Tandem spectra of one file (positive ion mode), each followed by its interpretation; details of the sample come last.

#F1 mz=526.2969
**Abundant [>20%]** 145.1002	143.0858 [C11H11+]	133.0995	131.0865 [C10H11+]	129.0687	121.1003	119.0860 [C9H11+]	117.0685	107.0880	105.0706 [C8H9+]
Interpretation: Ion formula C27H45NO7P+; adduct and structure open. Estimated probability 0.97. RT = 35.0 min

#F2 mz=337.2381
**Abundant [>20%]** 131.0856 [C10H11+]	129.0684	119.0888	117.0701 [C9H9+]	107.0846	107.0505 [C7H7O+]	105.0709 [C8H9+]
**Less abundant [5-20%]** 133.1038	121.1026 [C9H13+]	115.0524
Interpretation: Ion formula C20H33O4+; adduct and structure open. Estimated probability 0.99. RT = 34.6 min

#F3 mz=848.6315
**Abundant [>20%]** 225.1276 [C16H17O+]	133.0882	117.0917 [C6H13O2+]	105.0713
**Less abundant [5-20%]** 233.1699	175.1339 [C9H19O3+]	147.0808 [C10H11O+]	131.0810	118.0974	115.0775
Interpretation: Ion formula C42H90NO15+; adduct and structure open. Estimated probability 0.96. RT = 35.3 min

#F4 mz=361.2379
**Abundant [>20%]** 143.0858 [C11H11+]	133.1037	131.0861 [C10H11+]	129.0705 [C10H9+]	128.0653	119.0839	117.0721	115.0541 [C9H7+]	107.0858 [C8H11+]	105.0708 [C8H9+]
Interpretation: Ion formula C22H33O4+; adduct and structure open. Estimated probability 0.95. RT = 34.7 min

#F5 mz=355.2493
**Abundant [>20%]** 167.0747	131.0858 [C10H11+]	130.0758	123.1181 [C9H15+]	121.1018 [C9H13+]	121.0521	119.0834	117.0700 [C9H9+]	107.0856 [C8H11+]	105.0697 [C8H9+]
Interpretation: Ion formula C20H35O5+; adduct and structure open. Estimated probability 0.93. RT = 27.1 min

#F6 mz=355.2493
**Abundant [>20%]** 145.0982	133.1004	131.0858 [C10H11+]	128.0596	119.0857 [C9H11+]	117.0706 [C9H9+]	107.0851 [C8H11+]	107.0473	105.0708 [C8H9+]
**Less abundant [5-20%]** 103.0540 [C8H7+]
Interpretation: Ion formula C20H35O5+; adduct and structure open. Estimated probability 0.95. RT = 28.1 min

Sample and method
Listed for the study as a whole: mouse, rat, dog, Homo sapiens
MS platform: 6530 QTOF
Time: 4 hours
Material: liver microsomes
Data set: sildenafil 5 species in vitro 4 hours data.
